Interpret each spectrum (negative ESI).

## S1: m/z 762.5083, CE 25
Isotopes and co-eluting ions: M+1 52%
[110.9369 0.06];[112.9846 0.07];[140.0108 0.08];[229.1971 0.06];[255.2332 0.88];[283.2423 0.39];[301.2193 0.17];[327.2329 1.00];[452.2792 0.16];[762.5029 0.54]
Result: Head-group and chain ions give phosphatidylethanolamine: PE 16:0_22:6, C43H74NO8P, [M-H]-. It comes off at 748 s.
Peak assignments: 140.0108 C2H7NO4P-; 255.2332 C16H31O2-; 283.2423 C21H31-; 327.2329 C22H31O2-; 452.2792 C28H38NO4-; 762.5029 C43H73NO8P- precursor

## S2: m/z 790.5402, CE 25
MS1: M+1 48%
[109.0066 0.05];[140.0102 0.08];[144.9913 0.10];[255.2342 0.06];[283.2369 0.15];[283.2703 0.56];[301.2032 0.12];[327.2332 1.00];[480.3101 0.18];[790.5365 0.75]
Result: Likely formula C45H78NO8P ([M-H]-, ion C45H77NO8P-). Class: Glycerophospholipids. It comes off at 748 s.
Peak assignments: 109.0066 C2H6O3P-; 144.9913 CH6O6P-; 327.2332 C22H31O2-; 790.5365 C45H77NO8P- precursor

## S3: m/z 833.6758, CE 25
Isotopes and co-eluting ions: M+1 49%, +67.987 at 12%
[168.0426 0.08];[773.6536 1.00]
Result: sphingomyelin; SM 40:0;O2; C45H93N2O6P; [M+HCOO]-. Only the total of carbons and double bonds is known. It comes off at 748 s.
Peak assignments: 168.0426 C4H11NO4P-; 773.6536 C44H90N2O6P- loss of C2H4O2

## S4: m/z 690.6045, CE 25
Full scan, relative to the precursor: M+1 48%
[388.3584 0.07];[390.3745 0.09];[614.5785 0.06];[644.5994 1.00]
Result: The ion is C43H80NO5-. It comes off at 750 s.
Peak assignments: 388.3584 C26H46NO-; 390.3745 C26H48NO-; 644.5994 C42H78NO3- loss of CH2O2

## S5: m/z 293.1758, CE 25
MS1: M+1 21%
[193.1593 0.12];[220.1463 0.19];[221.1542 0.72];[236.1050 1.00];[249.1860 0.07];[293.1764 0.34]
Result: The ion is C17H25O4-. It comes off at 751 s.
Peak assignments: 193.1593 C13H21O-; 220.1463 C14H20O2-•; 221.1542 C14H21O2- loss of C3H4O2; 236.1050 C13H16O4-•; 249.1860 C16H25O2- loss of CO2; 293.1764 C17H25O4- precursor

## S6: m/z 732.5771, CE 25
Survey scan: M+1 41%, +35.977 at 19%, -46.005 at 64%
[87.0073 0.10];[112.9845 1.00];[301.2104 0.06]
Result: The ion is C42H77F3NO5-. This ion alone may not settle the call. It comes off at 752 s.
Peak assignments: 112.9845 C2F3O2-

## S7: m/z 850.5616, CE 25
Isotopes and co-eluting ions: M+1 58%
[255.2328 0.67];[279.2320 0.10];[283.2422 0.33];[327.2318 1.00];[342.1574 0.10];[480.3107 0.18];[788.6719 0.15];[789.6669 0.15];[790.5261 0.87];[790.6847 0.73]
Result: Likely formula C46H80NO8P ([M+HCOO]-, ion C47H81NO10P-). Class: Glycerophospholipids. It comes off at 752 s.
Peak assignments: 255.2328 C16H31O2-; 279.2320 C18H31O2-; 283.2422 C21H31-; 327.2318 C22H31O2-; 480.3107 C30H42NO4-

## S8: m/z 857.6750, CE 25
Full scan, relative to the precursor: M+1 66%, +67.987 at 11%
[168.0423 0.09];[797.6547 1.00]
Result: Lipid SM 42:2;O2 (C47H93N2O6P, [M+HCOO]-); chains and positions are not fixed. It comes off at 753 s.
Peak assignments: 168.0423 C4H11NO4P-; 797.6547 C46H90N2O6P- loss of C2H4O2

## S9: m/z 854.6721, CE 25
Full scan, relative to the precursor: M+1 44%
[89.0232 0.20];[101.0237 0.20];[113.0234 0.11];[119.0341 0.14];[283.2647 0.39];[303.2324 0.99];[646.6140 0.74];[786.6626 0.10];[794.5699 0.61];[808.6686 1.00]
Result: The ion is C49H92NO10-. It comes off at 753 s.
Peak assignments: 101.0237 C4H5O3-; 113.0234 C5H5O3-; 119.0341 C4H7O4-; 283.2647 C18H35O2-; 303.2324 C20H31O2-; 646.6140 C42H80NO3-; 808.6686 C48H90NO8- loss of CH2O2

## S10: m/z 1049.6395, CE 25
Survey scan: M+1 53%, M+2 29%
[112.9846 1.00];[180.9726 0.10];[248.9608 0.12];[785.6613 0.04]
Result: Not annotated. It comes off at 754 s.

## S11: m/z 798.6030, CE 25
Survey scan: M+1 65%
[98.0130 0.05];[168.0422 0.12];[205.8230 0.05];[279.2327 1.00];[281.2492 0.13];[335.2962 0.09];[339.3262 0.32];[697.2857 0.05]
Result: Likely formula C45H86NO8P ([M-H]-, ion C45H85NO8P-). It comes off at 754 s.
Peak assignments: 168.0422 C4H11NO4P-; 279.2327 C18H31O2-; 281.2492 C18H33O2-; 335.2962 C22H39O2-; 339.3262 C22H43O2-

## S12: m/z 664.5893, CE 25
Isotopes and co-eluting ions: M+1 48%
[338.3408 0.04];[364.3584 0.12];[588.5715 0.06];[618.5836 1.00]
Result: The ion is C41H78NO5-. It comes off at 754 s.
Peak assignments: 364.3584 C24H46NO-; 588.5715 C39H74NO2- loss of C2H4O3; 618.5836 C40H76NO3- loss of CH2O2

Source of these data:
Acquired on: Thermo Q Exactive Plus Orbitrap
Preparation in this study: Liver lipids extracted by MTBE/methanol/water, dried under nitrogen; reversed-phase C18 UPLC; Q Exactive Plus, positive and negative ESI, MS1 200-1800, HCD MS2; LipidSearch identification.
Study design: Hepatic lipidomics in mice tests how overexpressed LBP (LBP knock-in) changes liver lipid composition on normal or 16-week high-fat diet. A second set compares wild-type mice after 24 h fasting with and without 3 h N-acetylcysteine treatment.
Sample metadata: run type: pooled QC; method: negative mode, reversed phase C18; material: Liver; chromatography: Reversed phase; ACQUITY UPLC CSH C18 (100 x 2.1mm,1.7um)
Title: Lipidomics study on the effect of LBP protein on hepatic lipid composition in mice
